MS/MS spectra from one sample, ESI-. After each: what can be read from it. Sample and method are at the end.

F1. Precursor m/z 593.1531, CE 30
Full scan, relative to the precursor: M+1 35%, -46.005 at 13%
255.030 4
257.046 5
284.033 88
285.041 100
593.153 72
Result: The ion is C27H29O15-. Likely class: Flavonoids. Confidence 0.98. Retention 4.0 min.
Annotated peaks: 593.153: C27H29O15- (precursor); 285.041: C15H9O6-

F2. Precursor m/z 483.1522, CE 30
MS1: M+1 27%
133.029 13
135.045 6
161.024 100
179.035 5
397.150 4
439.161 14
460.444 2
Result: Likely formula C22H28O12 ([M-H]-, ion C22H27O12-). Likely class: Cinnamic acids and derivatives. Confidence 0.98. Retention 4.0 min.
Annotated peaks: 439.161: C21H27O10-; 397.150: C19H25O9-; 179.035: C9H7O4-; 161.024: C9H5O3-; 135.045: C8H7O2-; 133.029: C8H5O2-

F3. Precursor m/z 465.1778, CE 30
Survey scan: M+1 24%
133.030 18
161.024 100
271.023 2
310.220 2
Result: The ion is C23H29O10-. Confidence 0.94. Retention 4.2 min.
Annotated peaks: 161.024: C9H5O3-

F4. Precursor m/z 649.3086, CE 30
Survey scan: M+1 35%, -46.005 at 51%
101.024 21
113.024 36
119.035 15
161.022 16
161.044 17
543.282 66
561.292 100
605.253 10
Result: The ion is C30H49O15-. Confidence 0.93. Retention 4.2 min.
Annotated peaks: 561.292: C27H45O12-; 543.282: C27H43O11-; 119.035: C4H7O4-; 113.024: C5H5O3-; 101.024: C4H5O3-

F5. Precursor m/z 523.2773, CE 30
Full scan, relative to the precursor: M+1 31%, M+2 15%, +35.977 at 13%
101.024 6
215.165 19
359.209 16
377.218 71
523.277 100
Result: Likely formula C24H44O12 ([M-H]-, ion C24H43O12-). Confidence 0.98. Retention 4.4 min.
Annotated peaks: 523.277: C24H43O12- (precursor); 377.218: C18H33O8-; 215.165: C12H23O3-; 101.024: C4H5O3-

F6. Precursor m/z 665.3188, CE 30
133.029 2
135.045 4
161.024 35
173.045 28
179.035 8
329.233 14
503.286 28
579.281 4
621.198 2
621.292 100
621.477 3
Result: The ion is C34H49O13-. Confidence 0.94. Retention 4.5 min.
Annotated peaks: 621.292: C32H45O12-; 503.286: C25H43O10-; 329.233: C18H33O5-; 179.035: C9H7O4-; 173.045: C7H9O5-; 161.024: C9H5O3-

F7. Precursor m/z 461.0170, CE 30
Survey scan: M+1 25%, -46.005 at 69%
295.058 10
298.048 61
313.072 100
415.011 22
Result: The ion is C18H14NaO11S-. Another ion of the same compound would help confirm this. Confidence 0.97. Retention 4.7 min.
Annotated peaks: 415.011: C17H12NaO9S-; 313.072: C17H13O6-; 298.048: C16H10O6-•; 295.058: C15H12NaO5-

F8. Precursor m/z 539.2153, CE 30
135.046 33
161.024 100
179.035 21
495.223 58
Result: Likely formula C26H36O12 ([M-H]-, ion C26H35O12-). Confidence 0.98. Retention 4.8 min.
Annotated peaks: 495.223: C25H35O10-; 179.035: C9H7O4-; 161.024: C9H5O3-

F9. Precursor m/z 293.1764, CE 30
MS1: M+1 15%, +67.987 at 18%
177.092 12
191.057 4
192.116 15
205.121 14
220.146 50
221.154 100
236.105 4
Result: 3-(3,5-Di-tert-butyl-1-hydroxy-4-oxocyclohexa-2,5-dien-1-yl)propanoic acid, C17H26O4, [M-H]-, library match (level 2). SMILES CC(C)(C)C1=CC(O)(CCC(=O)O)C=C(C(C)(C)C)C1=O. Retention 4.8 min.
Annotated peaks: 221.154: C14H21O2-; 220.146: C14H20O2-•; 192.116: C12H16O2-•; 177.092: C11H13O2-

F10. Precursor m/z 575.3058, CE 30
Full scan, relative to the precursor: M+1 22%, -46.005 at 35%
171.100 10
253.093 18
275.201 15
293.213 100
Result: The ion is C28H47O12-. Likely class: Fatty Acyls. Confidence 0.99. Retention 5.4 min.
Annotated peaks: 293.213: C18H29O3-; 275.201: C18H27O2-; 253.093: C9H17O8-

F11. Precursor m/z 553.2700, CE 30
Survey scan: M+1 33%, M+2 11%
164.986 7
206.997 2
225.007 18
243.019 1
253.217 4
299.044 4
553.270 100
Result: The ion is C25H45O11S-. Likely class: Glycerolipids. Confidence 0.98. Retention 7.0 min.
Annotated peaks: 553.270: C25H45O11S- (precursor); 299.044: C9H15O9S-; 253.217: C16H29O2-; 225.007: C6H9O7S-; 206.997: C6H7O6S-; 164.986: C4H5O5S-

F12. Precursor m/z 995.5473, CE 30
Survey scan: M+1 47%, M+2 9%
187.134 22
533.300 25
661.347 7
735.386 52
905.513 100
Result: Not annotated. Retention 7.1 min.

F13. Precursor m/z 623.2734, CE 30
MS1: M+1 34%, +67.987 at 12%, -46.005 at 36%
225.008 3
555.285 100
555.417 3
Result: The ion is C26H48NaO13S-. Likely class: Glycerolipids. Another ion of the same compound would help confirm this. Confidence 0.97. Retention 7.6 min.
Annotated peaks: 555.285: C25H47O11S-

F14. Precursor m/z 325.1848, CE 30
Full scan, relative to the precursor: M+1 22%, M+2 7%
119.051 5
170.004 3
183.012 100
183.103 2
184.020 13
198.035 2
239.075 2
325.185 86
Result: Likely formula C18H30O3S ([M-H]-, ion C18H29O3S-). Likely class: Benzene and substituted derivatives. Confidence 0.99. Retention 7.7 min.
Annotated peaks: 325.185: C18H29O3S- (precursor); 184.020: C8H8O3S-•; 183.012: C8H7O3S-; 119.051: C8H7O-
Ranked candidates for C18H30O3S [M-H]-: 4-dodecan-6-ylbenzenesulfonic acid, CCCCCCC(CCCCC)c1ccc(S(=O)(=O)O)cc1 (0.24); 4-dodecan-3-ylbenzenesulfonic acid, CCCCCCCCCC(CC)c1ccc(S(=O)(=O)O)cc1 (0.13); 4-dodecan-5-ylbenzenesulfonic acid, CCCCCCCC(CCCC)c1ccc(S(=O)(=O)O)cc1 (0.11); Dodecylbenzenesulfonic acid, CCCCCCCCCCCCc1ccc(S(=O)(=O)O)cc1 (0.05); 4-dodecan-4-ylbenzenesulfonic acid, CCCCCCCCC(CCC)c1ccc(S(=O)(=O)O)cc1 (0.04); other (0.43)

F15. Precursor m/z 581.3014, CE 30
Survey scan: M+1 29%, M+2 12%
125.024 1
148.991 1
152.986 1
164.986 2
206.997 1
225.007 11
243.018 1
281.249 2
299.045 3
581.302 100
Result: The ion is C27H49O11S-. Likely class: Glycerolipids. Confidence 0.96. Retention 7.8 min.
Annotated peaks: 581.302: C27H49O11S- (precursor); 299.045: C9H15O9S-; 281.249: C18H33O2-; 243.018: C6H11O8S-; 225.007: C6H9O7S-; 206.997: C6H7O6S-; 164.986: C4H5O5S-; 152.986: C3H5O5S-; 148.991: C4H5O4S-; 125.024: C6H5O3-

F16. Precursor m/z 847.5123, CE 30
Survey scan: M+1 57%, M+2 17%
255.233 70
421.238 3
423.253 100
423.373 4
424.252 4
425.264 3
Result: The ion is C40H81O14P2-. Likely class: Glycerophospholipids. Another ion of the same compound would help confirm this. Confidence 0.95. Retention 8.3 min.
Annotated peaks: 423.253: C27H35O4-; 255.233: C16H31O2-

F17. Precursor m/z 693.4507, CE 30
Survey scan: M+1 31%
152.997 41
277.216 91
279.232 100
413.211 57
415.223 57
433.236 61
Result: The ion is C39H66O8P-. Likely class: Glycerophospholipids. Confidence 1.00. Retention 9.2 min.
Annotated peaks: 433.236: C21H38O7P-; 415.223: C21H36O6P-; 279.232: C18H31O2-; 277.216: C18H29O2-

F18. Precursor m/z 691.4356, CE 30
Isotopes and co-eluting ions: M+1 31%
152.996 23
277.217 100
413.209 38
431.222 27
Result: The ion is C39H64O8P-. Likely class: Glycerophospholipids. Confidence 1.00. Retention 9.3 min.
Annotated peaks: 413.209: C21H34O6P-; 277.217: C18H29O2-; 152.996: C3H6O5P-

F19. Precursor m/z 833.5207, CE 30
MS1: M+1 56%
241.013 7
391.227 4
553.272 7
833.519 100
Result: Likely formula C43H79O13P ([M-H]-, ion C43H78O13P-). Likely class: Glycerophospholipids. Confidence 0.96. Retention 10.9 min.
Annotated peaks: 833.519: C43H78O13P- (precursor); 391.227: C26H31O3-

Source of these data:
Species: Ipomoea batatas
Mass spectrometer: Shimadzu LCMS-9030
Study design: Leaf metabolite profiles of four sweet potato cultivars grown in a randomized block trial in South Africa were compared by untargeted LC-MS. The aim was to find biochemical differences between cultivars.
Run details: extract: 80% methanol; material: leaves; strain: Bellevue; method: reversed-phase C18, negative mode, Shimadzu LCMS-9030 qTOF
Dataset: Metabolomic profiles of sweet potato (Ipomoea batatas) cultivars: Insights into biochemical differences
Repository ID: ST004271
